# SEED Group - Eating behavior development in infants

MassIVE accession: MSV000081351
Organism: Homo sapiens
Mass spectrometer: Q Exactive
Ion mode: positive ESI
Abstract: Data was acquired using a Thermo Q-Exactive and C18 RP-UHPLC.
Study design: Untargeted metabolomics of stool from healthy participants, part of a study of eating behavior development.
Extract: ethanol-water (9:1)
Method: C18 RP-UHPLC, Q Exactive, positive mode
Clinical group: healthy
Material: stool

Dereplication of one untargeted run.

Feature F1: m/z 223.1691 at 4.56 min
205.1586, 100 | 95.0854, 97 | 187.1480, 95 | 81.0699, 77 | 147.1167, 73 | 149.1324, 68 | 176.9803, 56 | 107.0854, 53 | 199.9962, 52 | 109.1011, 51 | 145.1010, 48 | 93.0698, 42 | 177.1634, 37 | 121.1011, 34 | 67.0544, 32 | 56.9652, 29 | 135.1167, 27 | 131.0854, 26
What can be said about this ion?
Ion formula C14H23O2+; adduct and structure open.
Assigned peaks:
67.0544: C5H7+ loss of C9H16O2
81.0699: C6H9+ loss of C8H14O2
93.0698: C7H9+ loss of C7H14O2
95.0854: C7H11+ loss of C7H12O2
107.0854: C8H11+ loss of C6H12O2
109.1011: C8H13+ loss of C6H10O2
121.1011: C9H13+ loss of C5H10O2
135.1167: C10H15+ loss of C4H8O2
145.1010: C11H13+ loss of C3H10O2
147.1167: C11H15+ loss of C3H8O2
149.1324: C11H17+ loss of C3H6O2
177.1634: C13H21+ loss of CH2O2
187.1480: C14H19+ loss of 2 H2O
205.1586: C14H21O+ loss of H2O

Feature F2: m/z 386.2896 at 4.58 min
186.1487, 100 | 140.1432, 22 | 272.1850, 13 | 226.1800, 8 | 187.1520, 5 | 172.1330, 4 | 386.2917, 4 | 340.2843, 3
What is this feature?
Ion formula probably C21H40NO5+. Class: Carboxylic acids and derivatives.
Assigned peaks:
140.1432: C9H18N+
172.1330: C9H18NO2+
186.1487: C10H20NO2+
226.1800: C13H24NO2+ loss of C8H16O3
272.1850: C14H26NO4+ loss of C7H14O
386.2917: C21H40NO5+ precursor

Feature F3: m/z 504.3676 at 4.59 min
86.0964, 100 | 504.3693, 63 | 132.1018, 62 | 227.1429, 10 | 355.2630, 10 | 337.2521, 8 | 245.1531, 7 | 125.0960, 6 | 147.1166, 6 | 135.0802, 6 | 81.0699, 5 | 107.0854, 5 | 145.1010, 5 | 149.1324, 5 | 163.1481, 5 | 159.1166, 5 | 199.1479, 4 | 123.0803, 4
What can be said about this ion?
Ion formula C30H50NO5+; adduct and structure open. Class: Steroids and steroid derivatives.
Assigned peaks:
81.0699: C6H9+
86.0964: C5H12N+
107.0854: C8H11+
123.0803: C8H11O+
125.0960: C8H13O+
132.1018: C6H14NO2+
135.0802: C9H11O+
145.1010: C11H13+
147.1166: C11H15+
149.1324: C11H17+
159.1166: C12H15+
163.1481: C12H19+
199.1479: C15H19+
227.1429: C16H19O+
245.1531: C16H21O2+
355.2630: C24H35O2+ loss of C6H15NO3
504.3693: C30H50NO5+ precursor

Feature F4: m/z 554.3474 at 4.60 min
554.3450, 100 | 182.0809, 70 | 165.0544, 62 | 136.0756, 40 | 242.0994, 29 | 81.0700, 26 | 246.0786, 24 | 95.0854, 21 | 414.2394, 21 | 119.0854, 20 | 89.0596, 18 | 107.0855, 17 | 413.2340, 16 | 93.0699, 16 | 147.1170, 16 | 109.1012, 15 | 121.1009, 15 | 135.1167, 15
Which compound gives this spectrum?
Ion formula probably C33H48NO6+.
Assigned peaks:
81.0700: C6H9+
93.0699: C7H9+
95.0854: C7H11+
107.0855: C8H11+
109.1012: C8H13+
119.0854: C9H11+
121.1009: C9H13+
135.1167: C10H15+
136.0756: C8H10NO+
147.1170: C11H15+
165.0544: C9H9O3+
182.0809: C9H12NO3+
413.2340: C25H33O5+ loss of C8H15NO
414.2394: C25H34O5+•
554.3450: C33H48NO6+ precursor

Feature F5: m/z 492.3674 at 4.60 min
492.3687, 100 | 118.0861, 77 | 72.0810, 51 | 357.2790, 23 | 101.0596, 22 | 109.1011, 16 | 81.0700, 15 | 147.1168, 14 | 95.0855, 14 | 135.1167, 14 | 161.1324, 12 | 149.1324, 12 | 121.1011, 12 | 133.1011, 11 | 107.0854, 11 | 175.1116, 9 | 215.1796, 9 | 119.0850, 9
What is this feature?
Ion formula probably C29H50NO5+.
Assigned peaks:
72.0810: C4H10N+
81.0700: C6H9+
95.0855: C7H11+
101.0596: C5H9O2+
107.0854: C8H11+
109.1011: C8H13+
118.0861: C5H12NO2+
119.0850: C9H11+
121.1011: C9H13+
133.1011: C10H13+
135.1167: C10H15+
147.1168: C11H15+
149.1324: C11H17+
161.1324: C12H17+
175.1116: C12H15O+
215.1796: C16H23+
357.2790: C24H37O2+ loss of C5H13NO3
492.3687: C29H50NO5+ precursor

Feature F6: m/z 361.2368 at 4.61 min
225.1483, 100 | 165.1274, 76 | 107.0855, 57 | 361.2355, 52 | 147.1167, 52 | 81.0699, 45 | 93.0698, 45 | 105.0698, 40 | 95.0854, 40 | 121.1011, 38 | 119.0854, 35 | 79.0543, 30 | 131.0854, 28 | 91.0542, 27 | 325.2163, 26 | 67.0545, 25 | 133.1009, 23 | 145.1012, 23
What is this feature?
Ion formula C22H33O4+; adduct and structure open.
Assigned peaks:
67.0545: C5H7+
79.0543: C6H7+
81.0699: C6H9+
91.0542: C7H7+
93.0698: C7H9+
95.0854: C7H11+
105.0698: C8H9+
107.0855: C8H11+
119.0854: C9H11+
121.1011: C9H13+
131.0854: C10H11+
133.1009: C10H13+
145.1012: C11H13+
147.1167: C11H15+
165.1274: C11H17O+ loss of C11H16O3
225.1483: C13H21O3+ loss of C9H12O
325.2163: C22H29O2+ loss of 2 H2O
361.2355: C22H33O4+ precursor

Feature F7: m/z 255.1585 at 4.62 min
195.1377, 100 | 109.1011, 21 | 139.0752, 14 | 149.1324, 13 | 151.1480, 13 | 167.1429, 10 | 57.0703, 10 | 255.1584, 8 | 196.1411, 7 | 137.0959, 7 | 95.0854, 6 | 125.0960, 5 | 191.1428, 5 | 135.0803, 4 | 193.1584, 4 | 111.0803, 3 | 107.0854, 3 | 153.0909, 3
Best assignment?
Ion formula C14H23O4+; adduct and structure open.
Assigned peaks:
57.0703: C4H9+ loss of C10H14O4
95.0854: C7H11+ loss of C7H12O4
109.1011: C8H13+ loss of C6H10O4
125.0960: C8H13O+ loss of C6H10O3
135.0803: C9H11O+ loss of C5H12O3
137.0959: C9H13O+ loss of C5H10O3
139.0752: C8H11O2+ loss of C6H12O2
149.1324: C11H17+ loss of C3H6O4
151.1480: C11H19+ loss of C3H4O4
167.1429: C11H19O+ loss of C3H4O3
191.1428: C13H19O+ loss of CH2O2 + H2O
195.1377: C12H19O2+ loss of C2H4O2
255.1584: C14H23O4+ precursor

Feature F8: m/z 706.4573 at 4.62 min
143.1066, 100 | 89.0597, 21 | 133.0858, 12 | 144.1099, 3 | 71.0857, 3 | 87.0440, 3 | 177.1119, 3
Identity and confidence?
C32H68NO15+; most likely C32H64O15 as [M+NH4]+. No structure assigned.
Possible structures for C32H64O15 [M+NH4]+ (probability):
0.18 CCCCCC(=O)OCCOCCOCCOCCOCCOCCOCCOCCOCCOCCOCCOCCOCCO (in silico)
0.82 other
Assigned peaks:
89.0597: C4H9O2+
133.0858: C6H13O3+
143.1066: C8H15O2+
